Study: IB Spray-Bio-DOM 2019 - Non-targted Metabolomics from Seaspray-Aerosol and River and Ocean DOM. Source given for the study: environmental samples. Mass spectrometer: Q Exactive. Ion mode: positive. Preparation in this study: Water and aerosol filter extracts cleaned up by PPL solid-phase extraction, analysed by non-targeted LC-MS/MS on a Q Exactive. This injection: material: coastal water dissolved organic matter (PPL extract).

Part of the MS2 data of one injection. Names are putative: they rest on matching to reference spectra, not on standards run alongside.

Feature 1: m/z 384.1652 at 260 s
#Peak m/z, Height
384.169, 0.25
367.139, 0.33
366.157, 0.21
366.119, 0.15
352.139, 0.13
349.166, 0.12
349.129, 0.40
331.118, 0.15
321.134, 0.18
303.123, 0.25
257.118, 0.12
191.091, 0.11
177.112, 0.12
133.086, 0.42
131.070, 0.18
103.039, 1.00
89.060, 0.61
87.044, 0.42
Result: Composition C18H26NO8+; not identified further. (p = 1.00).
Peaks: m/z 384.169 C18H26NO8+ (precursor) | m/z 367.139 C18H23O8+ (NH3 lost) | m/z 352.139 C17H22NO7+ (CH4O lost) | m/z 349.129 C18H21O7+ (H2O + NH3 lost) | m/z 331.118 C18H19O6+ (2 H2O + NH3 lost) | m/z 321.134 C17H21O6+ (CH5NO2 lost) | m/z 303.123 C17H19O5+ (CH7NO3 lost) | m/z 257.118 C16H17O3+ (C2H9NO5 lost) | m/z 191.091 C8H15O5+ (C10H11NO3 lost) | m/z 177.112 C8H17O4+ | m/z 133.086 C6H13O3+ | m/z 131.070 C6H11O3+ | m/z 103.039 C4H7O3+ | m/z 89.060 C4H9O2+ | m/z 87.044 C4H7O2+

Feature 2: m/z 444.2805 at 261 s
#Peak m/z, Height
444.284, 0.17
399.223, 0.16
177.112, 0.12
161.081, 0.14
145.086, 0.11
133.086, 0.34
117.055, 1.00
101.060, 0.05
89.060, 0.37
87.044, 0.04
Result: Composition C19H42NO10+; not identified further. Class: Carboxylic acids and derivatives. (p = 0.95).
Peaks: m/z 444.284 C19H42NO10+ (precursor) | m/z 399.223 C17H35O10+ (C2H7N lost) | m/z 177.112 C8H17O4+ | m/z 161.081 C7H13O4+ | m/z 145.086 C7H13O3+ | m/z 133.086 C6H13O3+ | m/z 117.055 C5H9O3+ | m/z 101.060 C5H9O2+ | m/z 89.060 C4H9O2+

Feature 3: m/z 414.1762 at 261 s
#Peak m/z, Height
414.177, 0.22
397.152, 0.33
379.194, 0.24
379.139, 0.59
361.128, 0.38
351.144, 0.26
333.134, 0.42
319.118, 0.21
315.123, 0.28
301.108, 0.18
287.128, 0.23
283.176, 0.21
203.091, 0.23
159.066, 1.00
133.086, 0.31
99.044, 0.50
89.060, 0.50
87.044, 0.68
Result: Composition C19H28NO9+; not identified further. (p = 1.00).
Peaks: m/z 414.177 C19H28NO9+ (precursor) | m/z 379.139 C19H23O8+ (H2O + NH3 lost) | m/z 361.128 C19H21O7+ (2 H2O + NH3 lost) | m/z 351.144 C18H23O7+ (CH5NO2 lost) | m/z 333.134 C18H21O6+ (CH7NO3 lost) | m/z 319.118 C17H19O6+ (C2H9NO3 lost) | m/z 315.123 C18H19O5+ (CH9NO4 lost) | m/z 301.108 C17H17O5+ (C2H11NO4 lost) | m/z 287.128 C17H19O4+ (C2H9NO5 lost) | m/z 203.091 C9H15O5+ | m/z 159.066 C7H11O4+ | m/z 133.086 C6H13O3+ | m/z 99.044 C5H7O2+ | m/z 89.060 C4H9O2+ | m/z 87.044 C4H7O2+

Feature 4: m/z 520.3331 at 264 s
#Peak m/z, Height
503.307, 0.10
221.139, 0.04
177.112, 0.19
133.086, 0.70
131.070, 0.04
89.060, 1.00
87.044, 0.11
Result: Level 2: undecaethylene glycol | C22H46O12 | [M+NH4]+ | OCCOCCOCCOCCOCCOCCOCCOCCOCCOCCOCCO No standard was run, so an isomer is possible. (Organooxygen compounds).
Peaks: m/z 503.307 C22H47O12+ (NH3 lost) | m/z 221.139 C10H21O5+ | m/z 177.112 C8H17O4+ | m/z 133.086 C6H13O3+ | m/z 131.070 C6H11O3+ | m/z 89.060 C4H9O2+ | m/z 87.044 C4H7O2+

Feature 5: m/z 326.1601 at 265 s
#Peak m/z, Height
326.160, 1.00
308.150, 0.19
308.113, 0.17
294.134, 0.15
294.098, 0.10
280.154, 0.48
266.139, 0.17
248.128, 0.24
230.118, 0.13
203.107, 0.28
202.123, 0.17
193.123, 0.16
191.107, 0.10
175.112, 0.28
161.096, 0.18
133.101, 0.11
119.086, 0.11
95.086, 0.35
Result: Likely formula C16H23NO6 ([M+H]+, ion C16H24NO6+). Class: Carboxylic acids and derivatives. (p = 0.88).
Peaks: m/z 326.160 C16H24NO6+ (precursor) | m/z 308.150 C16H22NO5+ (H2O lost) | m/z 294.134 C15H20NO5+ (CH4O lost) | m/z 280.154 C15H22NO4+ (CH2O2 lost) | m/z 266.139 C14H20NO4+ (C2H4O2 lost) | m/z 248.128 C14H18NO3+ (C2H6O3 lost) | m/z 230.118 C14H16NO2+ (C2H8O4 lost) | m/z 203.107 C13H15O2+ (C3H9NO4 lost) | m/z 202.123 C13H16NO+ (C3H8O5 lost) | m/z 193.123 C12H17O2+ (C4H7NO4 lost) | m/z 191.107 C12H15O2+ (C4H9NO4 lost) | m/z 175.112 C12H15O+ (C4H9NO5 lost) | m/z 161.096 C11H13O+ (C5H11NO5 lost) | m/z 133.101 C10H13+ (C6H11NO6 lost) | m/z 119.086 C9H11+ | m/z 95.086 C7H11+

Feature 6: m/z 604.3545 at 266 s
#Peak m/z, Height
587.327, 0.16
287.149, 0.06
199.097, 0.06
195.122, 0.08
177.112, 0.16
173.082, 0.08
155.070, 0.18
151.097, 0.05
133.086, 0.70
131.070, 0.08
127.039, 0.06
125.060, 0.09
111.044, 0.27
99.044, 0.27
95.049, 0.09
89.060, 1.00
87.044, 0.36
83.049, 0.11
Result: Likely formula C26H50O14 ([M+NH4]+, ion C26H54NO14+). (p = 0.96).
Peaks: m/z 587.327 C26H51O14+ (NH3 lost) | m/z 287.149 C14H23O6+ | m/z 199.097 C10H15O4+ | m/z 195.122 C8H19O5+ | m/z 177.112 C8H17O4+ | m/z 173.082 C8H13O4+ | m/z 155.070 C8H11O3+ | m/z 151.097 C6H15O4+ | m/z 133.086 C6H13O3+ | m/z 131.070 C6H11O3+ | m/z 127.039 C6H7O3+ | m/z 125.060 C7H9O2+ | m/z 111.044 C6H7O2+ | m/z 99.044 C5H7O2+ | m/z 95.049 C6H7O+ | m/z 89.060 C4H9O2+ | m/z 87.044 C4H7O2+ | m/z 83.049 C5H7O+

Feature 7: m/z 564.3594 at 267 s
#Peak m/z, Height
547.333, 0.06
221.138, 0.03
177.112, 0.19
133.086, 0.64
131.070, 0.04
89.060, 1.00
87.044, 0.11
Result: Putatively dodecaethylene glycol (C24H50O13, [M+NH4]+): OCCOCCOCCOCCOCCOCCOCCOCCOCCOCCOCCOCCO. Compound class: Organooxygen compounds.
Peaks: m/z 547.333 C24H51O13+ (NH3 lost) | m/z 221.138 C10H21O5+ | m/z 177.112 C8H17O4+ | m/z 133.086 C6H13O3+ | m/z 131.070 C6H11O3+ | m/z 89.060 C4H9O2+ | m/z 87.044 C4H7O2+

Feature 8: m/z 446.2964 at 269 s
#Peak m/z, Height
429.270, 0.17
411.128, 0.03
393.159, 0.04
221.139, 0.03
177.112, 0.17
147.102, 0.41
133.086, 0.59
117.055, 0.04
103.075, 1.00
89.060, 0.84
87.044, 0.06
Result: Likely formula C19H40O10 ([M+NH4]+, ion C19H44NO10+). Class: Organooxygen compounds. (p = 0.97).
Ranked candidates for C19H40O10 [M+NH4]+: nonaethylene glycol monomethyl ether, COCCOCCOCCOCCOCCOCCOCCOCCOCCO: 0.50 | none of these: 0.50
Peaks: m/z 429.270 C19H41O10+ (NH3 lost) | m/z 177.112 C8H17O4+ | m/z 147.102 C7H15O3+ | m/z 133.086 C6H13O3+ | m/z 117.055 C5H9O3+ | m/z 103.075 C5H11O2+ | m/z 89.060 C4H9O2+ | m/z 87.044 C4H7O2+

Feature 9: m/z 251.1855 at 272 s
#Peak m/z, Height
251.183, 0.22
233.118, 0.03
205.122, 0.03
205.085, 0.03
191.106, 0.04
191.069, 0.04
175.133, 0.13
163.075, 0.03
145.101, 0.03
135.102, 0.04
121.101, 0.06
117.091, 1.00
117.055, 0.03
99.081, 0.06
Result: Likely formula C12H26O5 ([M+H]+, ion C12H27O5+). Class: Organooxygen compounds. (p = 0.99).
Peaks: m/z 251.183 C12H27O5+ (precursor) | m/z 175.133 C9H19O3+ (C3H8O2 lost) | m/z 121.101 C9H13+ (C3H14O5 lost) | m/z 117.091 C6H13O2+ (C6H14O3 lost) | m/z 99.081 C6H11O+ (C6H16O4 lost)

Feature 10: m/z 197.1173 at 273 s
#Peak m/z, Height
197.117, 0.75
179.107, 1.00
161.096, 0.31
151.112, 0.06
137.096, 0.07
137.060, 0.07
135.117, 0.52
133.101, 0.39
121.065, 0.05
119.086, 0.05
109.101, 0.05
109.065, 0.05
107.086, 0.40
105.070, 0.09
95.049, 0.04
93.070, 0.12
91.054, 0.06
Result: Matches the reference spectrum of Loliolide. Formula C11H16O3, ion [M+H]+, structure CC1(C)CC(O)CC2(C)OC(=O)C=C12. Belongs to Benzofurans.
Peaks: m/z 197.117 C11H17O3+ (precursor) | m/z 179.107 C11H15O2+ (H2O lost) | m/z 161.096 C11H13O+ (2 H2O lost) | m/z 151.112 C10H15O+ (CH2O2 lost) | m/z 137.096 C9H13O+ (C2H4O2 lost) | m/z 137.060 C8H9O2+ (C3H8O lost) | m/z 135.117 C10H15+ (CH2O3 lost) | m/z 133.101 C10H13+ (CH2O2 + H2O lost) | m/z 121.065 C8H9O+ (C3H8O2 lost) | m/z 119.086 C9H11+ (C2H6O3 lost) | m/z 109.101 C8H13+ (C3H4O3 lost) | m/z 109.065 C7H9O+ (C4H8O2 lost) | m/z 107.086 C8H11+ (C3H6O3 lost) | m/z 105.070 C8H9+ (C3H8O3 lost) | m/z 95.049 C6H7O+ (C5H10O2 lost) | m/z 93.070 C7H9+ (C4H8O3 lost) | m/z 91.054 C7H7+ (C4H10O3 lost)

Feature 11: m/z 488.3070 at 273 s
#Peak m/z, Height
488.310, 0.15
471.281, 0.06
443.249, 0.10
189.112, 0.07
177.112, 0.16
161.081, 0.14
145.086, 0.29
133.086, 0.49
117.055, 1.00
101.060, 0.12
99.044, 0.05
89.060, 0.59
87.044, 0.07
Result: Likely formula C21H42O11 ([M+NH4]+, ion C21H46NO11+). Class: Carboxylic acids and derivatives. (p = 0.96).
Ranked candidates for C21H42O11 [M+NH4]+: CCOCCOCCOCCOCCOCCOCCOCCOCCOCC(=O)OC: 0.40 | CCOC(=O)CCOCCOCCOCCOCCOCCOCCOCCOCCO: 0.25 | none of these: 0.35
Peaks: m/z 488.310 C21H46NO11+ (precursor) | m/z 471.281 C21H43O11+ (NH3 lost) | m/z 443.249 C19H39O11+ (C2H7N lost) | m/z 189.112 C9H17O4+ | m/z 177.112 C8H17O4+ | m/z 161.081 C7H13O4+ | m/z 145.086 C7H13O3+ | m/z 133.086 C6H13O3+ | m/z 117.055 C5H9O3+ | m/z 101.060 C5H9O2+ | m/z 99.044 C5H7O2+ | m/z 89.060 C4H9O2+ | m/z 87.044 C4H7O2+

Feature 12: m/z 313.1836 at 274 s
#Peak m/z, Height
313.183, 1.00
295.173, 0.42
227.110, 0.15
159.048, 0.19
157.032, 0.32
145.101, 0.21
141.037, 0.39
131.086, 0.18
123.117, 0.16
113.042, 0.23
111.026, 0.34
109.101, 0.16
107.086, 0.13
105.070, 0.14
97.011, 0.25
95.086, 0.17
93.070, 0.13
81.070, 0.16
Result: Tentative composition C17H29O3S+. (p = 0.85).
Peaks: m/z 313.183 C17H29O3S+ (precursor) | m/z 295.173 C17H27O2S+ (H2O lost) | m/z 227.110 C12H19O2S+ (C5H10O lost) | m/z 159.048 C7H11O2S+ (C10H18O lost) | m/z 157.032 C7H9O2S+ (C10H20O lost) | m/z 145.101 C11H13+ (C6H16O3S lost) | m/z 141.037 C7H9OS+ (C10H20O2 lost) | m/z 131.086 C10H11+ (C7H18O3S lost) | m/z 123.117 C9H15+ (C8H14O3S lost) | m/z 113.042 C6H9S+ | m/z 111.026 C6H7S+ | m/z 109.101 C8H13+ | m/z 107.086 C8H11+ | m/z 105.070 C8H9+ | m/z 97.011 C5H5S+ | m/z 95.086 C7H11+ | m/z 93.070 C7H9+ | m/z 81.070 C6H9+

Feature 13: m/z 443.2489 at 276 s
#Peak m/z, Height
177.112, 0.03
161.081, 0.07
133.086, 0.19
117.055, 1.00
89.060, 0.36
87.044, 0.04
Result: Likely formula C19H38O11 ([M+H]+, ion C19H39O11+). Class: Carboxylic acids and derivatives. (p = 0.99).
Ranked candidates for C19H38O11 [M+H]+: COC(=O)COCCOCCOCCOCCOCCOCCOCCOCCO: 0.43 | O=C(O)CCOCCOCCOCCOCCOCCOCCOCCOCCO: 0.10 | none of these: 0.47
Peaks: m/z 161.081 C7H13O4+ | m/z 133.086 C6H13O3+ | m/z 117.055 C5H9O3+ | m/z 89.060 C4H9O2+ | m/z 87.044 C4H7O2+

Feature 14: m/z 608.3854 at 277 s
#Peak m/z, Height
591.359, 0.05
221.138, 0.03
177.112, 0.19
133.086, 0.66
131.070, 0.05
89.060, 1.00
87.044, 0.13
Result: Level 3: C26H54O14 | [M+NH4]+ | HO-PEG13-OH or isomer | OCCOCCOCCOCCOCCOCCOCCOCCOCCOCCOCCOCCOCCO.
Peaks: m/z 221.138 C10H21O5+ | m/z 177.112 C8H17O4+ | m/z 133.086 C6H13O3+ | m/z 89.060 C4H9O2+ | m/z 87.044 C4H7O2+

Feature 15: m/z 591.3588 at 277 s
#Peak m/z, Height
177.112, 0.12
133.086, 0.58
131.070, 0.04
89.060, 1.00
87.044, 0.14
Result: Putatively HO-PEG13-OH (C26H54O14, [M+H]+): OCCOCCOCCOCCOCCOCCOCCOCCOCCOCCOCCOCCOCCO.
Peaks: m/z 177.112 C8H17O4+ | m/z 133.086 C6H13O3+ | m/z 131.070 C6H11O3+ | m/z 89.060 C4H9O2+ | m/z 87.044 C4H7O2+

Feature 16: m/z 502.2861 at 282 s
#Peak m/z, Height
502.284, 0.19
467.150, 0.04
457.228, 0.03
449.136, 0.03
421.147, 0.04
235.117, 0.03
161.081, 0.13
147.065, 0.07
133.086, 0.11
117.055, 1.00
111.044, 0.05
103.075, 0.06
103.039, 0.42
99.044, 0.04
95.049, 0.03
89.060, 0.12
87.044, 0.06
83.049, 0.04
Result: Likely formula C21H40O12 ([M+NH4]+, ion C21H44NO12+). Class: Carboxylic acids and derivatives. (p = 0.94).
Ranked candidates for C21H40O12 [M+NH4]+: COC(=O)CCOCCOCCOCCOCCOCCOCCOCCOCC(=O)OC: 0.12 | CCOC(=O)COCCOCCOCCOCCOCCOCCOCCOCC(=O)OC (in silico): 0.11 | COC(=O)CCOCCOCCOCCOCCOCCOCCOCCOCCC(=O)O: 0.06 | CCOC(=O)CCOCCOCCOCCOCCOCCOCCOCCOCC(=O)O: 0.04 | none of these: 0.67
Peaks: m/z 502.284 C21H44NO12+ (precursor) | m/z 161.081 C7H13O4+ | m/z 147.065 C6H11O4+ | m/z 133.086 C6H13O3+ | m/z 117.055 C5H9O3+ | m/z 111.044 C6H7O2+ | m/z 103.075 C5H11O2+ | m/z 103.039 C4H7O3+ | m/z 99.044 C5H7O2+ | m/z 89.060 C4H9O2+ | m/z 87.044 C4H7O2+

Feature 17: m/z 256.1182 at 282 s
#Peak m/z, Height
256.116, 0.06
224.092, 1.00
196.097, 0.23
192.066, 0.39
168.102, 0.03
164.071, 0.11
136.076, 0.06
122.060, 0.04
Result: Composition C12H18NO5+; not identified further. (p = 1.00).
Peaks: m/z 256.116 C12H18NO5+ (precursor) | m/z 224.092 C11H14NO4+ (CH4O lost) | m/z 196.097 C10H14NO3+ (C2H4O2 lost) | m/z 192.066 C10H10NO3+ (C2H8O2 lost) | m/z 164.071 C9H10NO2+ (C3H8O3 lost) | m/z 136.076 C8H10NO+ (C4H8O4 lost)

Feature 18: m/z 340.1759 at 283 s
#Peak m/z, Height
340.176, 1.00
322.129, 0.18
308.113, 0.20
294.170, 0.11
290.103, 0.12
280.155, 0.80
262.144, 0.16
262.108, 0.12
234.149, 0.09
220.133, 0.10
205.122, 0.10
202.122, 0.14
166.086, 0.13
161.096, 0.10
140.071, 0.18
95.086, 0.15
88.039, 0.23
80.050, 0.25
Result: Likely formula C17H25NO6 ([M+H]+, ion C17H26NO6+). Class: Carboxylic acids and derivatives. (p = 0.85).
Peaks: m/z 340.176 C17H26NO6+ (precursor) | m/z 294.170 C16H24NO4+ (CH2O2 lost) | m/z 280.155 C15H22NO4+ (C2H4O2 lost) | m/z 262.144 C15H20NO3+ (C2H6O3 lost) | m/z 262.108 C14H16NO4+ (C3H10O2 lost) | m/z 234.149 C14H20NO2+ (C3H6O4 lost) | m/z 220.133 C13H18NO2+ (C4H8O4 lost) | m/z 205.122 C13H17O2+ (C4H9NO4 lost) | m/z 202.122 C13H16NO+ (C4H10O5 lost) | m/z 166.086 C9H12NO2+ (C8H14O4 lost) | m/z 161.096 C11H13O+ (C6H13NO5 lost) | m/z 140.071 C7H10NO2+ | m/z 95.086 C7H11+ | m/z 88.039 C3H6NO2+ | m/z 80.050 C5H6N+

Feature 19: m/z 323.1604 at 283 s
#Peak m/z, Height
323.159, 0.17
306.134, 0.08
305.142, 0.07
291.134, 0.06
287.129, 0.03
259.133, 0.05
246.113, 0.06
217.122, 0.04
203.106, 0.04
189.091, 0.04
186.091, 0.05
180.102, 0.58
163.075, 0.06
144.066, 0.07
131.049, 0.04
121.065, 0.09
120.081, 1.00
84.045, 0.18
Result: Likely formula C16H22N2O5 ([M+H]+, ion C16H23N2O5+). Class: Carboxylic acids and derivatives. (p = 0.97).
Ranked candidates for C16H22N2O5 [M+H]+: COC(=O)C(N)CCC(=O)NC(Cc1ccccc1)C(=O)OC (in silico): 0.19 | none of these: 0.81
Peaks: m/z 323.159 C16H23N2O5+ (precursor) | m/z 306.134 C16H20NO5+ (NH3 lost) | m/z 291.134 C15H19N2O4+ (CH4O lost) | m/z 246.113 C14H16NO3+ (C2H7NO2 lost) | m/z 186.091 C12H12NO+ (C4H11NO4 lost) | m/z 180.102 C10H14NO2+ (C6H9NO3 lost) | m/z 163.075 C10H11O2+ (C6H12N2O3 lost) | m/z 144.066 C6H10NO3+ (C10H13NO2 lost) | m/z 121.065 C8H9O+ | m/z 120.081 C8H10N+ | m/z 84.045 C4H6NO+

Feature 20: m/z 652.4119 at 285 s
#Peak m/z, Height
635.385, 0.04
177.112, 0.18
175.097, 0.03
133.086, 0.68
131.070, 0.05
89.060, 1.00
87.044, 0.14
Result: Tentative: HO-PEG14-OH (C28H58O15, [M+NH4]+), OCCOCCOCCOCCOCCOCCOCCOCCOCCOCCOCCOCCOCCOCCO, or a close isomer.
Peaks: m/z 635.385 C28H59O15+ (NH3 lost) | m/z 177.112 C8H17O4+ | m/z 175.097 C8H15O4+ | m/z 133.086 C6H13O3+ | m/z 131.070 C6H11O3+ | m/z 89.060 C4H9O2+ | m/z 87.044 C4H7O2+
